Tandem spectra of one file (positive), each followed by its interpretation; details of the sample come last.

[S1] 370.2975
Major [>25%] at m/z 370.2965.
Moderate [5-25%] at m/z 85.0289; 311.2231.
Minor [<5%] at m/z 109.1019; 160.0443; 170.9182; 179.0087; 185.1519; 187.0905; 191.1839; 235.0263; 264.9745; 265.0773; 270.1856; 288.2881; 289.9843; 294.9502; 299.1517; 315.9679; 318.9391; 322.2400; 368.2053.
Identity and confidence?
The ion is C21H40NO4+. Estimated probability 0.95. RT 3.3 min.
Peak assignments: 85.0289: C4H5O2+ | 109.1019: C8H13+ | 288.2881: C17H38NO2+ (loss of C4H2O2) | 311.2231: C18H31O4+ (loss of C3H9N) | 322.2400: C19H32NO3+ (loss of C2H8O) | 370.2965: C21H40NO4+ precursor

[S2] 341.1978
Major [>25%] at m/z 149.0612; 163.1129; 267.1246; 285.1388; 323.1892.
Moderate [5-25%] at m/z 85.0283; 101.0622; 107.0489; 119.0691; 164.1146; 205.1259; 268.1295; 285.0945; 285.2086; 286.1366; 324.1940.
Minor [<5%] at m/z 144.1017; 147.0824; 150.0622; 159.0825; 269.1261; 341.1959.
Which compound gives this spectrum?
C18H29O6+; most likely C18H28O6 as [M+H]+. No structure assigned. Estimated probability 0.98. RT 3.2 min.
Peak assignments: 85.0283: C4H5O2+ | 107.0489: C7H7O+ | 119.0691: C5H11O3+ | 147.0824: C10H11O+ | 149.0612: C9H9O2+ | 163.1129: C11H15O+ | 205.1259: C13H17O2+ | 267.1246: C14H19O5+ (loss of C4H10O) | 285.2086: C16H29O4+ (loss of C2O2) | 323.1892: C18H27O5+ (loss of H2O) | 341.1959: C18H29O6+ precursor
Ranked candidates for C18H28O6 [M+H]+: CC(C)(C)c1cc(CCC(=O)OCC(CO)(CO)CO)ccc1O (in silico), p=0.21 | none of these, p=0.79

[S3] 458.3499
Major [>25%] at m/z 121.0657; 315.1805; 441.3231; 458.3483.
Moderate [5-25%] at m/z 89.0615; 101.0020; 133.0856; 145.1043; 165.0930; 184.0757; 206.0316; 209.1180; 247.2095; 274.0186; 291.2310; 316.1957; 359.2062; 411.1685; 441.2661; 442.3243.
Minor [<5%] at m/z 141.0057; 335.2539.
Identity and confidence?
C25H48NO6+; most likely C25H44O6 as [M+NH4]+. No structure assigned. Class: Benzene and substituted derivatives. Estimated probability 0.92. RT 5.1 min.
Peak assignments: 121.0657: C8H9O+ | 165.0930: C10H13O2+ | 184.0757: C12H10NO+ | 209.1180: C12H17O3+ | 247.2095: C17H27O+ | 315.1805: C16H27O6+ | 441.3231: C25H45O6+ (loss of NH3) | 458.3483: C25H48NO6+ precursor
Ranked candidates for C25H44O6 [M+NH4]+: CCCCCCC(C)(C)c1ccc(OCCOCCOCCOCCOCCO)cc1, p=0.50 | CCCCCCCCCc1ccc(OCCOCCOCCOCCOCCO)cc1, p=0.06 | CCC(C)CCC(CC)c1ccc(OCCOCCOCCOCCOCCO)cc1, p=0.04 | CCCCCC(C)(CC)c1ccc(OCCOCCOCCOCCOCCO)cc1, p=0.04 | none of these, p=0.36

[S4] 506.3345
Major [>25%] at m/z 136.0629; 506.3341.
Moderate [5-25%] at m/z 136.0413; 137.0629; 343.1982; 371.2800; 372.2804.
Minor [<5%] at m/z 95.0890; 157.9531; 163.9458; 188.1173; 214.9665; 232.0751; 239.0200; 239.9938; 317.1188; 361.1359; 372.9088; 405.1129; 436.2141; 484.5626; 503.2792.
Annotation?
No annotation. RT 5.8 min.

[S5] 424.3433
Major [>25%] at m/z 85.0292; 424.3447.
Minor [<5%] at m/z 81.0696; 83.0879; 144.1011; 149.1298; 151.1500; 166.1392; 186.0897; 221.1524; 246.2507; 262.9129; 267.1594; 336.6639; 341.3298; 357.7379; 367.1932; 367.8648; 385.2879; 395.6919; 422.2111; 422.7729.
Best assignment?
The ion is C25H46NO4+. Class: Fatty Acyls. Estimated probability 0.95. RT 4.2 min.
Peak assignments: 81.0696: C6H9+ | 83.0879: C6H11+ | 85.0292: C4H5O2+ | 144.1011: C7H14NO2+ | 151.1500: C11H19+ | 221.1524: C14H21O2+ | 267.1594: C15H23O4+ | 424.3447: C25H46NO4+ precursor

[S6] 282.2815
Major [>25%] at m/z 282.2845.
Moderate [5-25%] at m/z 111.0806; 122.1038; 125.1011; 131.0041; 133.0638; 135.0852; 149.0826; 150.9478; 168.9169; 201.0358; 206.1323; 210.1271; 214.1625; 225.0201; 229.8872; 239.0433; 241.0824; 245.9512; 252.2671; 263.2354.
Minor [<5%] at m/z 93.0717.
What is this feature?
No confident match or formula. RT 3.6 min.

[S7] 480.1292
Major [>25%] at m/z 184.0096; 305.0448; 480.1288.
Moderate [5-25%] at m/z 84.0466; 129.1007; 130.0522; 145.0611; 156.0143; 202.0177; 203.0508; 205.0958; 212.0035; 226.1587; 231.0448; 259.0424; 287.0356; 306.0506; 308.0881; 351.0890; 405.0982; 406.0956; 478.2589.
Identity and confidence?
C17H26N3O11S+; most likely C17H25N3O11S as [M+H]+. No structure assigned. Class: Carboxylic acids and derivatives. Estimated probability 0.92. RT 1.7 min.
Peak assignments: 84.0466: C4H6NO+ | 130.0522: C5H8NO3+ | 145.0611: C5H9N2O3+ | 156.0143: C2H6NO7+ | 184.0096: C3H6NO8+ | 202.0177: C7H8NO4S+ | 305.0448: C10H13N2O7S+ | 308.0881: C13H14N3O6+ | 351.0890: C12H19N2O8S+ | 405.0982: C15H21N2O9S+ (loss of C2H5NO2) | 406.0956: C14H20N3O9S+ (loss of C3H6O2) | 480.1288: C17H26N3O11S+ precursor

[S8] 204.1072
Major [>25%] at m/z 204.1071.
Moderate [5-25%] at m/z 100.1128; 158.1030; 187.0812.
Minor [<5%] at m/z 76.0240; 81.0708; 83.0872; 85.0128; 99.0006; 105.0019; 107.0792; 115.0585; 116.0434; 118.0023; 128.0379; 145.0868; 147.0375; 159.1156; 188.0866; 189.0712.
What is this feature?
C9H18NO2S+; most likely C9H17NO2S as [M+H]+. No structure assigned. Class: Carboxylic acids and derivatives. Estimated probability 0.98. RT 2.1 min.
Peak assignments: 81.0708: C6H9+ | 85.0128: C4H5S+ | 100.1128: C6H14N+ | 105.0019: C3H5O2S+ (loss of C6H13N) | 115.0585: C6H11S+ (loss of C3H7NO2) | 187.0812: C9H15O2S+ (loss of NH3) | 204.1071: C9H18NO2S+ precursor
Ranked candidates for C9H17NO2S [M+H]+: 2-pentyl-1,3-thiazolidine-4-carboxylic acid, CCCCCC1NC(C(=O)O)CS1, p=0.25 | 2-pentan-2-yl-1,3-thiazolidine-4-carboxylic acid, CCCC(C)C1NC(C(=O)O)CS1, p=0.10 | CC(C)CCC1NC(C(=O)O)CS1 (in silico), p=0.06 | none of these, p=0.59

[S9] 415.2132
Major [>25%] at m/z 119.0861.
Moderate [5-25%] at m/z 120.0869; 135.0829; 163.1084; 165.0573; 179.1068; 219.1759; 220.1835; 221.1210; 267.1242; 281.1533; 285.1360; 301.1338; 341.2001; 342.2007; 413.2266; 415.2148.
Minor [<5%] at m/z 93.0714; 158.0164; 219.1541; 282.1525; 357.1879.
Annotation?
The ion is C24H31O6+. Estimated probability 0.92. RT 3.2 min.
Peak assignments: 93.0714: C7H9+ | 119.0861: C9H11+ | 135.0829: C9H11O+ | 165.0573: C9H9O3+ | 179.1068: C11H15O2+ | 219.1759: C15H23O+ | 221.1210: C13H17O3+ | 267.1242: C14H19O5+ | 281.1533: C19H21O2+ | 285.1360: C14H21O6+ | 415.2148: C24H31O6+ precursor

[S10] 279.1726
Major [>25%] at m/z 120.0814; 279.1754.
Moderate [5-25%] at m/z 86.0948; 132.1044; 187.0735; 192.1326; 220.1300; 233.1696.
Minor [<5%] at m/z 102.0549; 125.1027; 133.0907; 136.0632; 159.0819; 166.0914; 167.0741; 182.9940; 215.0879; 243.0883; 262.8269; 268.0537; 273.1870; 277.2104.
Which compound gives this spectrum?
C15H23N2O3+; most likely C15H22N2O3 as [M+H]+. No structure assigned. Class: Carboxylic acids and derivatives. Estimated probability 0.91. RT 1.9 min.
Peak assignments: 102.0549: C4H8NO2+ | 120.0814: C8H10N+ | 132.1044: C6H14NO2+
Ranked candidates for C15H22N2O3 [M+H]+: H-Phe-Leu-OH, CC(C)CC(NC(=O)C(N)Cc1ccccc1)C(=O)O, p=0.14 | Phenylalanylisoleucine, CCC(C)C(NC(=O)C(N)Cc1ccccc1)C(=O)O, p=0.05 | none of these, p=0.81

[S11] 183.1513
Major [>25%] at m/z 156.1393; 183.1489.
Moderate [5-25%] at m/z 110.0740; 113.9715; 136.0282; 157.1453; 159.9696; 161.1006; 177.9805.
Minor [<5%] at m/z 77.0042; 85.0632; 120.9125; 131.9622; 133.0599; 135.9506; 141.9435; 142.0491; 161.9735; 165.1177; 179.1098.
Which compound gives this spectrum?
C10H19N2O+; most likely C10H18N2O as [M+H]+. No structure assigned. Estimated probability 0.91. RT 2.4 min.
Peak assignments: 156.1393: C9H18NO+ (loss of HCN) | 183.1489: C10H19N2O+ precursor

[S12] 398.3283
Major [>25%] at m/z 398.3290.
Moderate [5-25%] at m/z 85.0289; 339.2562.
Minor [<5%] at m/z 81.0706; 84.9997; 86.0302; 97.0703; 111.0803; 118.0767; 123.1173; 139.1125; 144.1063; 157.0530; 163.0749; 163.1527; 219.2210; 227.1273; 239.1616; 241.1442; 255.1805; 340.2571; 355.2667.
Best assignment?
The ion is C23H44NO4+. Class: Fatty Acyls. Estimated probability 0.96. RT 3.9 min.
Peak assignments: 81.0706: C6H9+ | 85.0289: C4H5O2+ | 111.0803: C7H11O+ | 123.1173: C9H15+ | 139.1125: C9H15O+ | 163.0749: C10H11O2+ | 227.1273: C12H19O4+ | 241.1442: C13H21O4+ | 339.2562: C20H35O4+ (loss of C3H9N) | 398.3290: C23H44NO4+ precursor

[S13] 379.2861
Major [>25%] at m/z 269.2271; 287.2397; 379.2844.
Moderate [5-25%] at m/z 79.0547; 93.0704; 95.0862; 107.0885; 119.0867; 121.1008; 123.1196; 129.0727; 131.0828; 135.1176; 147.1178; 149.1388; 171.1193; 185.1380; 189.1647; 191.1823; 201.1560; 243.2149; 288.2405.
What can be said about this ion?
The ion is C23H39O4+. Estimated probability 0.95. RT 5.8 min.
Peak assignments: 79.0547: C6H7+ | 93.0704: C7H9+ | 95.0862: C7H11+ | 119.0867: C9H11+ | 121.1008: C9H13+ | 135.1176: C10H15+ | 147.1178: C11H15+ | 171.1193: C13H15+ | 189.1647: C14H21+ | 191.1823: C14H23+ | 243.2149: C18H27+ | 269.2271: C20H29+ | 287.2397: C20H31O+ (loss of C3H8O3) | 379.2844: C23H39O4+ precursor

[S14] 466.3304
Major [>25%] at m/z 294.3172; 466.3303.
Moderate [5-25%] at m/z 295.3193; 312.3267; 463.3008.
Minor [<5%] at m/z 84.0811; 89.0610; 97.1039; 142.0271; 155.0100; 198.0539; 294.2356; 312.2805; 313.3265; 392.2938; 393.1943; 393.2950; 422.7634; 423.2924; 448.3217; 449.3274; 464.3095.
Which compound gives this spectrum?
C23H49NO6P+; most likely C23H48NO6P as [M+H]+. No structure assigned. Estimated probability 0.95. RT 5.2 min.
Peak assignments: 155.0100: C3H8O5P+ | 294.3172: C20H40N+ | 312.3267: C20H42NO+ | 392.2938: C20H43NO4P+ (loss of C3H6O2) | 423.2924: C21H44O6P+ (loss of C2H5N) | 448.3217: C23H47NO5P+ (loss of H2O) | 466.3303: C23H49NO6P+ precursor
Ranked candidates for C23H48NO6P [M+H]+: CCCCCCCCC=CCCCCCCCCNCCOP(=O)(O)OCC(O)CO (in silico), p=0.09 | none of these, p=0.91

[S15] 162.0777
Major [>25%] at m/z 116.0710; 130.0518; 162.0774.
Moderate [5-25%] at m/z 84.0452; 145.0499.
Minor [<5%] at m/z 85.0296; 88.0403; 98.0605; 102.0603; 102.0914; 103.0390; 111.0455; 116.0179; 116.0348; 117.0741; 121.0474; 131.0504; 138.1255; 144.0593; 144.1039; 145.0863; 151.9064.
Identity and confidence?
C6H12NO4+; most likely C6H11NO4 as [M+H]+. No structure assigned. Estimated probability 0.99. RT 0.4 min.
Peak assignments: 84.0452: C4H6NO+ (loss of C2H6O3) | 116.0710: C5H10NO2+ (loss of CH2O2) | 130.0518: C5H8NO3+ (loss of CH4O) | 145.0499: C6H9O4+ (loss of NH3) | 162.0774: C6H12NO4+ precursor
Ranked candidates for C6H11NO4 [M+H]+: Glutamic acid gamma methyl ester, COC(=O)CCC(N)C(=O)O, p=0.30 | none of these, p=0.70

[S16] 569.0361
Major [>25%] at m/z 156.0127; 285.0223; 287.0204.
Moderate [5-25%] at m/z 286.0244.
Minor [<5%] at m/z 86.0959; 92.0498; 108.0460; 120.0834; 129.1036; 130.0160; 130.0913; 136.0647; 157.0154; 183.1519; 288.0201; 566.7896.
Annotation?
The ion is C20H19Cl2N8O4S2+. Class: Benzene and substituted derivatives. Estimated probability 0.99. RT 2.1 min.

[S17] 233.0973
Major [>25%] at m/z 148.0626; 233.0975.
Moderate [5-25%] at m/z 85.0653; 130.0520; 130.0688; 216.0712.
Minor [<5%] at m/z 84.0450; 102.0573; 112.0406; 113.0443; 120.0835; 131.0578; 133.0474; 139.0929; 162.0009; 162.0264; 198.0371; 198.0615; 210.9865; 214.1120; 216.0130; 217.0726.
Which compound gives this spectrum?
C9H17N2O3S+; most likely C9H16N2O3S as [M+H]+. No structure assigned. Class: Carboxylic acids and derivatives. Estimated probability 0.92. RT 1.8 min.
Peak assignments: 84.0450: C4H6NO+ | 85.0653: C5H9O+ | 102.0573: C4H8NO2+ | 112.0406: C5H6NO2+ | 113.0443: C6H9S+ | 120.0835: C5H14NS+ | 130.0520: C5H8NO3+ | 130.0688: C6H12NS+ | 198.0615: C9H12NO2S+ (loss of H2O + NH3) | 216.0712: C9H14NO3S+ (loss of NH3) | 233.0975: C9H17N2O3S+ precursor
Ranked candidates for C9H16N2O3S [M+H]+: C=CCCSCC(N)C(=O)NCC(=O)O (in silico), p=0.06 | CC1(C)CSCC(C(=O)NCC(=O)O)N1 (in silico), p=0.04 | none of these, p=0.90

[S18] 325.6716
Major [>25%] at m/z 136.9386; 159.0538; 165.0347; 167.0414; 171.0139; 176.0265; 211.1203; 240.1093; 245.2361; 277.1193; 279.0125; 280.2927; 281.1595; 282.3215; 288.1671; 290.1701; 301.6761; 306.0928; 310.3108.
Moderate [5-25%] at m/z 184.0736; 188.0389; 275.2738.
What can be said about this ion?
Unassigned. RT 4.4 min.

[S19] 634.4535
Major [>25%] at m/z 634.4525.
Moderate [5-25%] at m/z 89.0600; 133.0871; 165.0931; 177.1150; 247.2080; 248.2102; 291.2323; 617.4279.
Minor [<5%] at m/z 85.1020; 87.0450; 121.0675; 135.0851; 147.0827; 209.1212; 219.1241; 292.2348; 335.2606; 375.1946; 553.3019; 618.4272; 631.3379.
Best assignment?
The ion is C33H64NO10+. Class: Phenol ethers. Estimated probability 1.00. RT 5.0 min.
Peak assignments: 85.1020: C6H13+ | 87.0450: C4H7O2+ | 89.0600: C4H9O2+ | 133.0871: C6H13O3+ | 147.0827: C10H11O+ | 165.0931: C10H13O2+ | 219.1241: C10H19O5+ | 247.2080: C17H27O+ | 291.2323: C19H31O2+ | 335.2606: C21H35O3+ | 617.4279: C33H61O10+ (loss of NH3) | 618.4272: C32H60NO10+ (loss of CH4) | 634.4525: C33H64NO10+ precursor

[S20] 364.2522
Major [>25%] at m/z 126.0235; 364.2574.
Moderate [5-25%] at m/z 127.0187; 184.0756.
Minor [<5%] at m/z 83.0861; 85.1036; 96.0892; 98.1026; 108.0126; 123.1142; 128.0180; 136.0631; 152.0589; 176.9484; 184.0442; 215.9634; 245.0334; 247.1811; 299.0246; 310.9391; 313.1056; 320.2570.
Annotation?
C18H37NO4S, [M+H]+: Tau-C16:0 or an isomer (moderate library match). CCCCCCCCCCCCCCCC(=O)NCCS(=O)(=O)O Branching and double-bond position are not determined by this spectrum. Compound class: Lipids and lipid-like molecules / Fatty Acyls. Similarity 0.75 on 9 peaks. RT 4.5 min.
Peak assignments: 83.0861: C6H11+ | 108.0126: C2H6NO2S+ | 126.0235: C2H8NO3S+ | 128.0180: C5H6NOS+ | 364.2574: C18H38NO4S+ precursor

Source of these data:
Source: Mus musculus
Acquired on: maXis
Preparation in this study: Tissue and biofluid extracts analysed by LC-MS/MS on a Bruker maXis qTOF; dilution series and pooled mixes included as quality controls.
Treatment: poly I:C, Streptococcus
Material: brain
Data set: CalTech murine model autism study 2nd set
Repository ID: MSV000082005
